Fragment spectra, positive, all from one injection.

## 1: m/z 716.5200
106.8912|5, 144.1612|5, 160.1786|6, 184.0726|90 <C5H15NO4P+>, 202.8366|5
239.0218|5, 242.1497|6 <C9H25NO4P+>, 400.0454|6, 428.3290|5 <C24H47NO3P+>, 575.5009|100 <C37H67O4+>
-> Ion formula C39H75NO8P+; adduct and structure open. Likely class: Glycerophospholipids. Estimated probability 1.00. RT 54.7 min.

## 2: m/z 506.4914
238.2523|13 <C16H32N+>, 250.2523|100 <C17H32N+>, 264.2681|13 <C18H34N+>, 268.2627|20 <C17H34NO+>
-> Ion C33H64NO2+, likely [M+H-H2O]+ of C33H65NO3; structure open. Likely class: Sphingolipids. Estimated probability 0.98. RT 55.5 min.

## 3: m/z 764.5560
93.0697|6 <C7H9+>, 95.0854|7 <C7H11+>, 119.0853|6 <C9H11+>, 121.1009|5 <C9H13+>, 184.0728|41 <C5H15NO4P+>
185.0762|13, 186.0770|12, 280.2990|11 <C19H38N+>, 378.2758|21, 387.2881|100 <C25H39O3+>
-> Ion formula C44H79NO7P+; adduct and structure open. Estimated probability 1.00. RT 58.3 min.

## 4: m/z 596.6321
268.2993|5 <C18H38N+>, 296.3304|9 <C20H42N+>, 312.3252|5 <C20H42NO+>, 324.3616|6 <C22H46N+>, 340.3564|8 <C22H46NO+>
343.3391|2, 368.3879|5 <C24H50NO+>, 560.6111|2 <C39H78N+ loss of 2 H2O>, 578.6217|17 <C39H80NO+ loss of H2O>, 596.6317|100 <C39H82NO2+ (precursor)>
-> Ion C39H82NO2+, likely [M+H]+ of C39H81NO2; structure open. Estimated probability 0.84. RT 61.4 min.

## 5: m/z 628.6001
250.2521|12 <C17H32N+>, 252.2679|9 <C17H34N+>, 262.2521|100 <C18H32N+>, 264.2679|82 <C18H34N+>, 280.2627|21 <C18H34NO+>
282.2784|16 <C18H36NO+>, 383.3145|13, 411.3455|12, 467.4082|9, 628.5988|8 <C42H78NO2+ (precursor)>
-> Fragments are those of a ceramide. Mass fits Cer 42:3;O2, C42H79NO3, as [M+H-H2O]+. RT 63.1 min.

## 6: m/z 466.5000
298.3099|18 <C19H40NO+>, 408.4192|1 <C27H54NO+ loss of C4H10>, 466.4966|100 <C31H64NO+ (precursor)>
-> Ion formula C31H64NO+; adduct and structure open. Estimated probability 0.95. RT 63.5 min.

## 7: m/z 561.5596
95.0854|65 <C7H11+>, 97.1010|58 <C7H13+>, 109.1009|100 <C8H13+>, 111.1165|52 <C8H15+>, 123.1165|94 <C9H15+>
137.1320|87 <C10H17+>, 151.1475|48 <C11H19+>, 165.1632|34 <C12H21+>, 183.1373|34 <C11H19O2+>, 543.5485|31 <C38H71O+ loss of H2O>
-> Tentative composition C38H73O2+. Estimated probability 0.78. RT 63.6 min.

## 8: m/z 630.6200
252.2681|12 <C17H34N+>, 264.2681|100 <C18H34N+>, 282.2785|22 <C18H36NO+>, 612.6065|4 <C42H78NO+ loss of H2O>, 630.6170|9 <C42H80NO2+ (precursor)>
-> Ion formula C42H80NO2+; adduct and structure open. Estimated probability 1.00. RT 64.1 min.

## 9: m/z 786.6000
184.0731|100 <C5H15NO4P+>, 184.8850|5, 601.6630|4 <C43H85+>, 645.7150|19, 726.7642|5
727.6936|4, 737.8022|3, 767.8943|5, 768.8843|13
-> Lipid: PC 36:2 (C44H84NO8P, [M+H]+). RT 64.5 min.

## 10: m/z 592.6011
95.0854|4 <C7H11+>, 109.1010|5 <C8H13+>, 123.1167|4 <C9H15+>, 252.2677|10 <C17H34N+>, 265.2521|7 <C18H33O+>
295.2993|8 <C20H39O+>, 534.3547|5, 564.6059|32 <C38H78NO+ loss of CO>, 574.5917|17 <C39H76NO+ loss of H2O>, 592.5980|100 <C39H78NO2+ (precursor)>
-> Ion formula C39H78NO2+; adduct and structure open. Estimated probability 0.98. RT 64.5 min.

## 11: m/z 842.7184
91.0540|7 <C7H7+>, 95.0854|14 <C7H11+>, 109.1009|10 <C8H13+>, 121.1008|8 <C9H13+>, 133.1008|8 <C10H13+>
135.1165|7 <C10H15+>, 184.0726|100, 521.4549|7 <C33H61O4+>, 523.4705|7, 575.5014|9 <C37H67O4+>
-> C53H92O6, seen as [M+NH4]+: TG 50:5. RT 68.8 min.

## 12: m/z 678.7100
155.1173|1, 184.0725|1, 323.3297|1 <C22H43O+>, 340.3558|1 <C22H46NO+>, 354.3717|12 <C23H48NO+>
356.3868|1 <C23H50NO+>, 368.3882|2 <C24H50NO+>, 565.6102|1, 660.7003|11 <C45H90NO+ loss of H2O>, 678.7101|100 <C45H92NO2+ (precursor)>
-> Ion formula C45H92NO2+; adduct and structure open. Estimated probability 0.94. RT 69.1 min.

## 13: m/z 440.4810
114.1275|5 <C7H16N+>, 282.3148|100 <C19H40N+>, 300.3251|4 <C19H42NO+>, 352.3926|31 <C24H50N+ loss of C5H12O>, 370.4034|4
384.4191|4 <C25H54NO+ loss of C4H8>, 440.4810|11 <C29H62NO+ (precursor)>
-> Ion formula C29H62NO+; adduct and structure open. Estimated probability 0.99. RT 69.1 min.

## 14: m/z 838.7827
95.0853|17 <C7H11+>, 97.1010|7 <C7H13+>, 109.1009|14 <C8H13+>, 123.1164|9 <C9H15+>, 184.0726|17
239.2361|11 <C16H31O+>, 537.4855|20 <C34H65O4+>, 551.5014|51 <C35H67O4+>, 565.5162|100 <C36H69O4+>, 579.5316|15 <C37H71O4+>
-> triacylglycerol; TG 49:0; C52H100O6; [M+NH4]+. Sum composition; the individual chains are not resolved. RT 71.4 min.

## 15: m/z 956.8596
95.0854|71 <C7H11+>, 109.1010|58 <C8H13+>, 121.1009|37 <C9H13+>, 135.1164|38 <C10H15+>, 601.5157|34 <C39H69O4+>
629.5481|62 <C41H73O4+>, 655.5636|38 <C43H75O4+>, 657.5796|100 <C43H77O4+>, 659.5953|49 <C43H79O4+>, 683.5945|41 <C45H79O4+>
-> Level 3: TG 58:4 | C61H110O6 | [M+NH4]+. RT 72.0 min.

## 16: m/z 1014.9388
603.6647|14, 631.7256|6, 659.7411|75 <C47H95+>, 687.7653|100, 688.4232|4
715.7928|57, 997.4083|4, 998.1235|37
-> Ion formula C65H124NO6+; adduct and structure open. Estimated probability 0.96. RT 73.4 min.

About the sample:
Organism or sample type: Homo sapiens
Instrument: LTQ Orbitrap Velos
Study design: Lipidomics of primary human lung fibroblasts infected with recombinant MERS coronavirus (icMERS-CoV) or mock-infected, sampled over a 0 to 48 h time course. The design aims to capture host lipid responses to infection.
Preparation in this study: MPLEx chloroform/methanol extraction of cells, lipid (organic) phase dried; LC-MS/MS lipidomics in positive mode on a C18 HSS T3 column, LTQ Orbitrap Velos.
This injection: material: primary lung fibroblasts; method: lipidomics LC-MS/MS, HSST3 column, positive mode; treatment: mock infection (control); time: 48 h
Dataset: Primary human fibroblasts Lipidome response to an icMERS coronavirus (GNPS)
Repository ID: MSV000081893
